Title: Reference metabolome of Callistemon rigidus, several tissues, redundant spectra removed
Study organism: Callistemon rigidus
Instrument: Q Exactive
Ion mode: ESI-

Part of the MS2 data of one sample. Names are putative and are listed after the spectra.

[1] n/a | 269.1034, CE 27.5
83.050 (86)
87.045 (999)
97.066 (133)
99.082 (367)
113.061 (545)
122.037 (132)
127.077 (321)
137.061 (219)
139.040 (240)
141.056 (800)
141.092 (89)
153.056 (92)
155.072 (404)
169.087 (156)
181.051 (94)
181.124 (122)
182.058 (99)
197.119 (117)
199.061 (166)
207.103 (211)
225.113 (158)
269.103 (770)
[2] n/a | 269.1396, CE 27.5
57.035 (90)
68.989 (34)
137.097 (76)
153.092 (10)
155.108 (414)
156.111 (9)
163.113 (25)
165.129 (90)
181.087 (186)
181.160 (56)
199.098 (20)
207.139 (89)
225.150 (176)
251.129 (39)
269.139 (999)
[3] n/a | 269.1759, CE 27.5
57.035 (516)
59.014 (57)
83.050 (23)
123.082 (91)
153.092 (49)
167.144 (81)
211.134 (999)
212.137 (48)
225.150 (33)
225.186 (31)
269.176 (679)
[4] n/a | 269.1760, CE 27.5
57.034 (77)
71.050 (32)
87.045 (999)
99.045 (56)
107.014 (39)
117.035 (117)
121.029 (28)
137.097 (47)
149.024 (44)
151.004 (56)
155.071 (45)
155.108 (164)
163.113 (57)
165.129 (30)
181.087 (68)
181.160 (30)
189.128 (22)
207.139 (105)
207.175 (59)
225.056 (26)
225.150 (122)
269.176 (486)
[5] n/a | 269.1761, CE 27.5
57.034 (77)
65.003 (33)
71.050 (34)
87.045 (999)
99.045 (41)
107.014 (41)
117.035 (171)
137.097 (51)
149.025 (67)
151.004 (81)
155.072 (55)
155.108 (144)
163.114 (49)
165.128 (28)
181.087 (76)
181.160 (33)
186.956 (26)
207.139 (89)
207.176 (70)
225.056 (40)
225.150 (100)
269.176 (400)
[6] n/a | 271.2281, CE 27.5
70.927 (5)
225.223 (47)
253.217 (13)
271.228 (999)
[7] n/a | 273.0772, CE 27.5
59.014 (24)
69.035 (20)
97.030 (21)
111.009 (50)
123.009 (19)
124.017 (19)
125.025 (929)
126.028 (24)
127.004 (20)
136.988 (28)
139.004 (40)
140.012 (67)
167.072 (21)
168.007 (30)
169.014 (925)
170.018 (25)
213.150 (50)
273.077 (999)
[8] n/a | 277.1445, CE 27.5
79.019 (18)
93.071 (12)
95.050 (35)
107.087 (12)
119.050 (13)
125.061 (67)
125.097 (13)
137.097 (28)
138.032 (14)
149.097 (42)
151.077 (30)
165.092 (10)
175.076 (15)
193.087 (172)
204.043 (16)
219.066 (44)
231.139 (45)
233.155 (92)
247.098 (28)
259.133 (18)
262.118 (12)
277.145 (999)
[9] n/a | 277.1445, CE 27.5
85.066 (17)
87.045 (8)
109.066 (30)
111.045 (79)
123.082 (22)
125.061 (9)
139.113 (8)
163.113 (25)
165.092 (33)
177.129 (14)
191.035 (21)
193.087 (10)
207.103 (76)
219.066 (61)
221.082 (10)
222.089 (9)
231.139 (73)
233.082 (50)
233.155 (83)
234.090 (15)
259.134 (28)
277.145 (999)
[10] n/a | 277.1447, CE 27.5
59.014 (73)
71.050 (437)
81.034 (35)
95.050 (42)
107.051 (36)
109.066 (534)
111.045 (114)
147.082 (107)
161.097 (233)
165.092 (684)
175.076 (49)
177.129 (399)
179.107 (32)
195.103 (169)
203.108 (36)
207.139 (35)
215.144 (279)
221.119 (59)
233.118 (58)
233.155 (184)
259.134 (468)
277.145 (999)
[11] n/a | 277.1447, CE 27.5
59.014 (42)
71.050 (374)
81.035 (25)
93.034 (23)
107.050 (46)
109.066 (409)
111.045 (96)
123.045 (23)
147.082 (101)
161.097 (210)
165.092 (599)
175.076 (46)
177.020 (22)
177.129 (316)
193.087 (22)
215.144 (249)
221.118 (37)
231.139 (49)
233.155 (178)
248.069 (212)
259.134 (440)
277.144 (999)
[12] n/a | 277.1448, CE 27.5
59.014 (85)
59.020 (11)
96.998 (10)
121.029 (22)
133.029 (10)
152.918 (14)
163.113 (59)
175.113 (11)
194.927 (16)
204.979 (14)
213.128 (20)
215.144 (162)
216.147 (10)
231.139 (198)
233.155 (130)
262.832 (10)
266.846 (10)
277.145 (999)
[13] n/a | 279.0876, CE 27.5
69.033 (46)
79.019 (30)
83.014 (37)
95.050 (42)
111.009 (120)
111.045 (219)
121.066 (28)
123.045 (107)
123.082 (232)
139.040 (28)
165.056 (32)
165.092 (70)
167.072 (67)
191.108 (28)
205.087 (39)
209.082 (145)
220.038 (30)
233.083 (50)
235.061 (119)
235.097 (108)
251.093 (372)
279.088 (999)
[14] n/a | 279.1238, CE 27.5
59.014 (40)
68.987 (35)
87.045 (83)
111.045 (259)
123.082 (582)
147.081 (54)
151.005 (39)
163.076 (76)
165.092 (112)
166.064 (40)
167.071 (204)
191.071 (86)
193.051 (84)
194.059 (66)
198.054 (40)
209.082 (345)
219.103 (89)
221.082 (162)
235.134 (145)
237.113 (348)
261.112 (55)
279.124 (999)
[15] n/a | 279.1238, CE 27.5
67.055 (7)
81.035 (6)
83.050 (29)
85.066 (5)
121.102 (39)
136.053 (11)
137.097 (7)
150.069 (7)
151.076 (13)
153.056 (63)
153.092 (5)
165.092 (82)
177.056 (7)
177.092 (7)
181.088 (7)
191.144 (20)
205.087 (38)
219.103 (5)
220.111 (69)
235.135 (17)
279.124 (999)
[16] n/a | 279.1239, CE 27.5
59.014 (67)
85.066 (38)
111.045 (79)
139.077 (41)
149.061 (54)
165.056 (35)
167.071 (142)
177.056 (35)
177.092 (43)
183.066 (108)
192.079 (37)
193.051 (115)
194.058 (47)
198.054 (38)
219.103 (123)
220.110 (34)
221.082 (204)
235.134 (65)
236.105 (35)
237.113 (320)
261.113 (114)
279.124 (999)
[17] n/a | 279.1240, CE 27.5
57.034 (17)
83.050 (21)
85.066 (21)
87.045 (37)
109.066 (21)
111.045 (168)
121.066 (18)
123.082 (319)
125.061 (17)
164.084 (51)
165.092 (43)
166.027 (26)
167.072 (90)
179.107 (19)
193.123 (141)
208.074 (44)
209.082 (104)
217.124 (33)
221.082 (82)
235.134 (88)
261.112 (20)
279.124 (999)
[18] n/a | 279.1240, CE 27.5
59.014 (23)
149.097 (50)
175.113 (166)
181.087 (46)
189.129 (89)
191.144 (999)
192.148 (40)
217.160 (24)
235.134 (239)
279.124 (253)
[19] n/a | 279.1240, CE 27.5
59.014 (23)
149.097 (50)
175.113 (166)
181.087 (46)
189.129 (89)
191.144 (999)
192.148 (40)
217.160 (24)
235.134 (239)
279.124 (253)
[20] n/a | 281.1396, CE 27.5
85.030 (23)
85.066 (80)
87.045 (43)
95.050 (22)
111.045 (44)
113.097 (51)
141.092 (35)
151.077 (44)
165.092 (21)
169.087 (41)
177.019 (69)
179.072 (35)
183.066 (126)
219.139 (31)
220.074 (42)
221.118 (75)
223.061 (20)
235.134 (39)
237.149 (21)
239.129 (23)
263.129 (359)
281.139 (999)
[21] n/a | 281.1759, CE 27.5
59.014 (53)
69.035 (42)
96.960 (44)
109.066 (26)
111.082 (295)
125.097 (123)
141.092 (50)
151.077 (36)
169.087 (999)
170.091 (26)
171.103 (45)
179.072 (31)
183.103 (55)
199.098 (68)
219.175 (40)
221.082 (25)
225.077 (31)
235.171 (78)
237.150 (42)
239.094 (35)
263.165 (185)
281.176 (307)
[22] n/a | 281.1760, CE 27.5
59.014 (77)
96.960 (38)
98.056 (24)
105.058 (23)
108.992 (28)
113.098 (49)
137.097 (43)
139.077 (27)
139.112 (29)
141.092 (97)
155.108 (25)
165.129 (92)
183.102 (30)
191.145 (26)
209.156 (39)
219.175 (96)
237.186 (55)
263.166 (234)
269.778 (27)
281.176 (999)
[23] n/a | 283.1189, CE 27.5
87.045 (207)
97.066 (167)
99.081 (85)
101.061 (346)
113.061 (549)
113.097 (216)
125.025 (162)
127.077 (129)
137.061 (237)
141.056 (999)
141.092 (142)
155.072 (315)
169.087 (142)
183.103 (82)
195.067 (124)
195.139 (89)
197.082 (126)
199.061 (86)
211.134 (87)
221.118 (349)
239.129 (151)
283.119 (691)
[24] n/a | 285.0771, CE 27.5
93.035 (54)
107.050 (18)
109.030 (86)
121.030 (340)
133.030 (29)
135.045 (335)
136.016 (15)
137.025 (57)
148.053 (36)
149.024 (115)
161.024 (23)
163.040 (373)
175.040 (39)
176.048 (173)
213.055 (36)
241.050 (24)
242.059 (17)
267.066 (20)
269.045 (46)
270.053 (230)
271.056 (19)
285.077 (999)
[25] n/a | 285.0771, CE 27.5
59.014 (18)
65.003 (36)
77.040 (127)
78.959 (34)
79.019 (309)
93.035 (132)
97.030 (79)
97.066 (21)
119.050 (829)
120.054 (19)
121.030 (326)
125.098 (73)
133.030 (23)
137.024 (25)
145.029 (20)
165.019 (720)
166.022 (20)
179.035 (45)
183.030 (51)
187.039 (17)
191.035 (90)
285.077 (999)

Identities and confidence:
1 (269.1034): Ion C13H17O6-, likely [M-H]- of C13H18O6; structure open. (p = 0.99).
Assigned peaks: 83.050 C5H7O- | 87.045 C4H7O2- | 97.066 C6H9O- | 99.082 C6H11O- | 113.061 C6H9O2- | 122.037 C7H6O2-• | 127.077 C7H11O2- | 137.061 C8H9O2- | 139.040 C7H7O3- | 141.056 C7H9O3- | 141.092 C8H13O2- | 153.056 C8H9O3- | 155.072 C8H11O3- | 169.087 C9H13O3- | 181.051 C9H9O4- (loss of C4H8O2) | 181.124 C11H17O2- (loss of C2O4) | 197.119 C11H17O3- (loss of C2O3) | 199.061 C9H11O5- (loss of C4H6O) | 207.103 C12H15O3- (loss of CH2O3) | 225.113 C12H17O4- (loss of CO2) | 269.103 C13H17O6- (precursor)
2 (269.1396): Ion C14H21O5-, likely [M-H]- of C14H22O5; structure open. (p = 0.99).
Assigned peaks: 57.035 C3H5O- | 137.097 C9H13O- | 155.108 C9H15O2- | 163.113 C11H15O- | 165.129 C11H17O- | 181.087 C10H13O3- (loss of C4H8O2) | 181.160 C12H21O- (loss of C2O4) | 199.098 C10H15O4- (loss of C4H6O) | 207.139 C13H19O2- (loss of CH2O3) | 225.150 C13H21O3- (loss of CO2) | 251.129 C14H19O4- (loss of H2O) | 269.139 C14H21O5- (precursor)
3 (269.1759): Composition C15H25O4-; not identified further.
Assigned peaks: 57.035 C3H5O- | 59.014 C2H3O2- | 123.082 C8H11O- | 153.092 C9H13O2- | 167.144 C11H19O- | 211.134 C12H19O3- (loss of C3H6O) | 269.176 C15H25O4- (precursor)
4 (269.1760): Ion C15H25O4-, likely [M-H]- of C15H26O4; structure open. (p = 0.95).
Assigned peaks: 57.034 C3H5O- | 87.045 C4H7O2- | 99.045 C5H7O2- | 117.035 C8H5O- | 137.097 C9H13O- | 155.071 C8H11O3- | 155.108 C9H15O2- | 163.113 C11H15O- | 181.087 C10H13O3- (loss of C5H12O) | 207.139 C13H19O2- (loss of C2H6O2) | 225.150 C13H21O3- (loss of C2H4O) | 269.176 C15H25O4- (precursor)
5 (269.1761): Ion C15H25O4-, likely [M-H]- of C15H26O4; structure open. (p = 0.95).
Assigned peaks: 57.034 C3H5O- | 87.045 C4H7O2- | 99.045 C5H7O2- | 117.035 C8H5O- | 137.097 C9H13O- | 155.072 C8H11O3- | 155.108 C9H15O2- | 163.114 C11H15O- | 181.087 C10H13O3- (loss of C5H12O) | 207.139 C13H19O2- (loss of C2H6O2) | 207.176 C14H23O- (loss of CH2O3) | 225.150 C13H21O3- (loss of C2H4O) | 269.176 C15H25O4- (precursor)
6 (271.2281): Composition C16H31O3-; not identified further. Class: Fatty Acyls. (p = 1.00).
Assigned peaks: 225.223 C15H29O- (loss of CH2O2) | 253.217 C16H29O2- (loss of H2O) | 271.228 C16H31O3- (precursor)
7 (273.0772): Ion C15H13O5-, likely [M-H]- of C15H14O5; structure open. Class: Benzene and substituted derivatives. (p = 0.99).
Possible structures for C15H14O5 [M-H]- (probability): 2-phenylethyl 3,4,5-trihydroxybenzoate, O=C(OCCc1ccccc1)c1cc(O)c(O)c(O)c1 (0.48) | (4-methylphenyl)methyl 3,4,5-trihydroxybenzoate, Cc1ccc(COC(=O)c2cc(O)c(O)c(O)c2)cc1 (0.04) | 1-phenylethyl 3,4,5-trihydroxybenzoate, CC(OC(=O)c1cc(O)c(O)c(O)c1)c1ccccc1 (0.03) | none of these (0.45)
Assigned peaks: 111.009 C5H3O3- | 125.025 C6H5O3- | 169.014 C7H5O5- | 273.077 C15H13O5- (precursor)
8 (277.1445): Composition C16H21O4-; not identified further.
Assigned peaks: 79.019 C5H3O- | 93.071 C7H9- | 95.050 C6H7O- | 107.087 C8H11- | 119.050 C8H7O- | 125.061 C7H9O2- | 125.097 C8H13O- | 137.097 C9H13O- | 149.097 C10H13O- | 151.077 C9H11O2- | 165.092 C10H13O2- | 175.076 C11H11O2- | 193.087 C11H13O3- (loss of C5H8O) | 219.066 C12H11O4- (loss of C4H10) | 231.139 C15H19O2- (loss of CH2O2) | 233.155 C15H21O2- (loss of CO2) | 247.098 C14H15O4- (loss of C2H6) | 259.133 C16H19O3- (loss of H2O) | 277.145 C16H21O4- (precursor)
9 (277.1445): Composition C16H21O4-; not identified further.
Assigned peaks: 85.066 C5H9O- | 87.045 C4H7O2- | 109.066 C7H9O- | 111.045 C6H7O2- | 123.082 C8H11O- | 125.061 C7H9O2- | 139.113 C9H15O- | 163.113 C11H15O- | 165.092 C10H13O2- | 177.129 C12H17O- | 191.035 C10H7O4- (loss of C6H14) | 193.087 C11H13O3- (loss of C5H8O) | 207.103 C12H15O3- (loss of C4H6O) | 219.066 C12H11O4- (loss of C4H10) | 221.082 C12H13O4- (loss of C4H8) | 222.089 C12H14O4-• | 231.139 C15H19O2- (loss of CH2O2) | 233.082 C13H13O4- (loss of C3H8) | 233.155 C15H21O2- (loss of CO2) | 234.090 C13H14O4-• | 259.134 C16H19O3- (loss of H2O) | 277.145 C16H21O4- (precursor)
10 (277.1447): Composition C16H21O4-; not identified further.
Assigned peaks: 59.014 C2H3O2- | 71.050 C4H7O- | 81.034 C5H5O- | 95.050 C6H7O- | 107.051 C7H7O- | 109.066 C7H9O- | 111.045 C6H7O2- | 147.082 C10H11O- | 161.097 C11H13O- | 165.092 C10H13O2- | 175.076 C11H11O2- | 177.129 C12H17O- | 179.107 C11H15O2- (loss of C5H6O2) | 195.103 C11H15O3- (loss of C5H6O) | 203.108 C13H15O2- (loss of C3H6O2) | 207.139 C13H19O2- (loss of C3H2O2) | 215.144 C15H19O- (loss of CH2O3) | 221.119 C13H17O3- (loss of C3H4O) | 233.118 C14H17O3- (loss of C2H4O) | 233.155 C15H21O2- (loss of CO2) | 259.134 C16H19O3- (loss of H2O) | 277.145 C16H21O4- (precursor)
11 (277.1447): Composition C16H21O4-; not identified further. (p = 1.00).
Assigned peaks: 59.014 C2H3O2- | 71.050 C4H7O- | 81.035 C5H5O- | 107.050 C7H7O- | 109.066 C7H9O- | 111.045 C6H7O2- | 147.082 C10H11O- | 161.097 C11H13O- | 165.092 C10H13O2- | 175.076 C11H11O2- | 177.129 C12H17O- | 215.144 C15H19O- (loss of CH2O3) | 221.118 C13H17O3- (loss of C3H4O) | 231.139 C15H19O2- (loss of CH2O2) | 233.155 C15H21O2- (loss of CO2) | 259.134 C16H19O3- (loss of H2O) | 277.144 C16H21O4- (precursor)
12 (277.1448): Composition C16H21O4-; not identified further. (p = 1.00).
Assigned peaks: 59.014 C2H3O2- | 121.029 C7H5O2- | 133.029 C8H5O2- | 163.113 C11H15O- | 175.113 C12H15O- | 213.128 C15H17O- (loss of CH2O2 + H2O) | 215.144 C15H19O- (loss of CH2O3) | 231.139 C15H19O2- (loss of CH2O2) | 233.155 C15H21O2- (loss of CO2) | 277.145 C16H21O4- (precursor)
13 (279.0876): Composition C14H15O6-; not identified further.
Assigned peaks: 79.019 C5H3O- | 83.014 C4H3O2- | 95.050 C6H7O- | 111.009 C5H3O3- | 111.045 C6H7O2- | 121.066 C8H9O- | 123.045 C7H7O2- | 123.082 C8H11O- | 139.040 C7H7O3- | 165.056 C9H9O3- | 165.092 C10H13O2- | 167.072 C9H11O3- | 191.108 C12H15O2- (loss of C2O4) | 205.087 C12H13O3- (loss of C2H2O3) | 209.082 C11H13O4- (loss of C3H2O2) | 233.083 C13H13O4- (loss of CH2O2) | 235.061 C12H11O5- (loss of C2H4O) | 235.097 C13H15O4- (loss of CO2) | 251.093 C13H15O5- (loss of CO) | 279.088 C14H15O6- (precursor)
14 (279.1238): Composition C15H19O5-; not identified further. Class: Organooxygen compounds.
Assigned peaks: 59.014 C2H3O2- | 87.045 C4H7O2- | 111.045 C6H7O2- | 123.082 C8H11O- | 147.081 C10H11O- | 163.076 C10H11O2- | 165.092 C10H13O2- | 167.071 C9H11O3- | 191.071 C11H11O3- (loss of C4H8O2) | 193.051 C10H9O4- (loss of C5H10O) | 194.059 C10H10O4-• | 209.082 C11H13O4- (loss of C4H6O) | 219.103 C13H15O3- (loss of C2H4O2) | 221.082 C12H13O4- (loss of C3H6O) | 235.134 C14H19O3- (loss of CO2) | 237.113 C13H17O4- (loss of C2H2O) | 279.124 C15H19O5- (precursor)
15 (279.1238): Composition C15H19O5-; not identified further. (p = 1.00).
Assigned peaks: 67.055 C5H7- | 81.035 C5H5O- | 83.050 C5H7O- | 85.066 C5H9O- | 121.102 C9H13- | 136.053 C8H8O2-• | 137.097 C9H13O- | 151.076 C9H11O2- | 153.056 C8H9O3- | 153.092 C9H13O2- | 165.092 C10H13O2- | 177.056 C10H9O3- | 177.092 C11H13O2- | 181.088 C10H13O3- (loss of C5H6O2) | 191.144 C13H19O- (loss of C2O4) | 205.087 C12H13O3- (loss of C3H6O2) | 219.103 C13H15O3- (loss of C2H4O2) | 220.111 C13H16O3-• | 235.135 C14H19O3- (loss of CO2) | 279.124 C15H19O5- (precursor)
16 (279.1239): Composition C15H19O5-; not identified further. (p = 1.00).
Assigned peaks: 59.014 C2H3O2- | 85.066 C5H9O- | 111.045 C6H7O2- | 139.077 C8H11O2- | 149.061 C9H9O2- | 165.056 C9H9O3- | 167.071 C9H11O3- | 177.056 C10H9O3- | 177.092 C11H13O2- | 183.066 C9H11O4- (loss of C6H8O) | 192.079 C11H12O3-• | 193.051 C10H9O4- (loss of C5H10O) | 194.058 C10H10O4-• | 198.054 C9H10O5-• | 219.103 C13H15O3- (loss of C2H4O2) | 220.110 C13H16O3-• | 221.082 C12H13O4- (loss of C3H6O) | 235.134 C14H19O3- (loss of CO2) | 236.105 C13H16O4-• | 237.113 C13H17O4- (loss of C2H2O) | 261.113 C15H17O4- (loss of H2O) | 279.124 C15H19O5- (precursor)
17 (279.1240): Composition C15H19O5-; not identified further. Class: Organooxygen compounds. (p = 1.00).
Assigned peaks: 57.034 C3H5O- | 83.050 C5H7O- | 85.066 C5H9O- | 87.045 C4H7O2- | 109.066 C7H9O- | 111.045 C6H7O2- | 121.066 C8H9O- | 123.082 C8H11O- | 125.061 C7H9O2- | 164.084 C10H12O2-• | 165.092 C10H13O2- | 167.072 C9H11O3- | 179.107 C11H15O2- | 193.123 C12H17O2- (loss of C3H2O3) | 208.074 C11H12O4-• | 209.082 C11H13O4- (loss of C4H6O) | 217.124 C14H17O2- (loss of CH2O3) | 221.082 C12H13O4- (loss of C3H6O) | 235.134 C14H19O3- (loss of CO2) | 279.124 C15H19O5- (precursor)
18 (279.1240): Composition C15H19O5-; not identified further. Class: Prenol lipids.
Assigned peaks: 149.097 C10H13O- | 175.113 C12H15O- | 181.087 C10H13O3- (loss of C5H6O2) | 189.129 C13H17O- (loss of C2H2O4) | 191.144 C13H19O- (loss of C2O4) | 235.134 C14H19O3- (loss of CO2) | 279.124 C15H19O5- (precursor)
19 (279.1240): Composition C15H19O5-; not identified further. Class: Prenol lipids.
Assigned peaks: 149.097 C10H13O- | 175.113 C12H15O- | 181.087 C10H13O3- (loss of C5H6O2) | 189.129 C13H17O- (loss of C2H2O4) | 191.144 C13H19O- (loss of C2O4) | 235.134 C14H19O3- (loss of CO2) | 279.124 C15H19O5- (precursor)
20 (281.1396): Composition C15H21O5-; not identified further.
Assigned peaks: 85.030 C4H5O2- | 85.066 C5H9O- | 87.045 C4H7O2- | 95.050 C6H7O- | 111.045 C6H7O2- | 113.097 C7H13O- | 141.092 C8H13O2- | 151.077 C9H11O2- | 165.092 C10H13O2- | 169.087 C9H13O3- | 179.072 C10H11O3- | 183.066 C9H11O4- (loss of C6H10O) | 219.139 C14H19O2- (loss of CH2O3) | 220.074 C12H12O4-• | 221.118 C13H17O3- (loss of C2H4O2) | 223.061 C11H11O5- (loss of C4H10) | 235.134 C14H19O3- (loss of CH2O2) | 237.149 C14H21O3- (loss of CO2) | 239.129 C13H19O4- (loss of C2H2O) | 263.129 C15H19O4- (loss of H2O) | 281.139 C15H21O5- (precursor)
21 (281.1759): Composition C16H25O4-; not identified further.
Assigned peaks: 59.014 C2H3O2- | 69.035 C4H5O- | 111.082 C7H11O- | 125.097 C8H13O- | 141.092 C8H13O2- | 169.087 C9H13O3- | 171.103 C9H15O3- | 183.103 C10H15O3- (loss of C6H10O) | 199.098 C10H15O4- (loss of C6H10) | 219.175 C15H23O- (loss of CH2O3) | 235.171 C15H23O2- (loss of CH2O2) | 237.150 C14H21O3- (loss of C2H4O) | 263.165 C16H23O3- (loss of H2O) | 281.176 C16H25O4- (precursor)
22 (281.1760): Composition C16H25O4-; not identified further. Class: Fatty Acyls. (p = 1.00).
Assigned peaks: 59.014 C2H3O2- | 113.098 C7H13O- | 137.097 C9H13O- | 139.077 C8H11O2- | 139.112 C9H15O- | 141.092 C8H13O2- | 155.108 C9H15O2- | 165.129 C11H17O- | 191.145 C13H19O- (loss of C3H6O3) | 209.156 C13H21O2- (loss of C3H4O2) | 219.175 C15H23O- (loss of CH2O3) | 237.186 C15H25O2- (loss of CO2) | 263.166 C16H23O3- (loss of H2O) | 281.176 C16H25O4- (precursor)
23 (283.1189): Composition C14H19O6-; not identified further. (p = 1.00).
Assigned peaks: 87.045 C4H7O2- | 97.066 C6H9O- | 99.081 C6H11O- | 101.061 C5H9O2- | 113.061 C6H9O2- | 113.097 C7H13O- | 125.025 C6H5O3- | 127.077 C7H11O2- | 137.061 C8H9O2- | 141.056 C7H9O3- | 141.092 C8H13O2- | 155.072 C8H11O3- | 169.087 C9H13O3- | 183.103 C10H15O3- | 195.067 C10H11O4- (loss of C4H8O2) | 195.139 C12H19O2- (loss of C2O4) | 197.082 C10H13O4- (loss of C4H6O2) | 199.061 C9H11O5- (loss of C5H8O) | 211.134 C12H19O3- (loss of C2O3) | 221.118 C13H17O3- (loss of CH2O3) | 239.129 C13H19O4- (loss of CO2) | 283.119 C14H19O6- (precursor)
24 (285.0771): Ion C16H13O5-, likely [M-H]- of C16H14O5; structure open.
Possible structures for C16H14O5 [M-H]- (probability): Brazilin, Oc1ccc2c(c1)OCC1(O)Cc3cc(O)c(O)cc3C21 (0.44) | 2-(3,4-dihydroxyphenyl)-4-methyl-4H-chromene-3,7-diol, CC1C(O)=C(c2ccc(O)c(O)c2)Oc2cc(O)ccc21 (0.06) | Claussequinone, COC1=CC(=O)C(C2COc3cc(O)ccc3C2)=CC1=O (0.05) | none of these (0.45)
Assigned peaks: 93.035 C6H5O- | 107.050 C7H7O- | 109.030 C6H5O2- | 121.030 C7H5O2- | 133.030 C8H5O2- | 135.045 C8H7O2- | 137.025 C7H5O3- | 149.024 C8H5O3- | 161.024 C9H5O3- | 163.040 C9H7O3- | 175.040 C10H7O3- | 176.048 C10H8O3-• | 213.055 C13H9O3- (loss of C3H4O2) | 241.050 C14H9O4- (loss of C2H4O) | 267.066 C16H11O4- (loss of H2O) | 269.045 C15H9O5- (loss of CH4) | 270.053 C15H10O5-• | 285.077 C16H13O5- (precursor)
25 (285.0771): Composition C16H13O5-; not identified further. Class: Flavonoids.
Assigned peaks: 65.003 C4HO- | 77.040 C6H5- | 79.019 C5H3O- | 93.035 C6H5O- | 97.030 C5H5O2- | 119.050 C8H7O- | 121.030 C7H5O2- | 165.019 C8H5O4- | 179.035 C9H7O4- | 183.030 C8H7O5- | 191.035 C10H7O4- (loss of C6H6O) | 285.077 C16H13O5- (precursor)
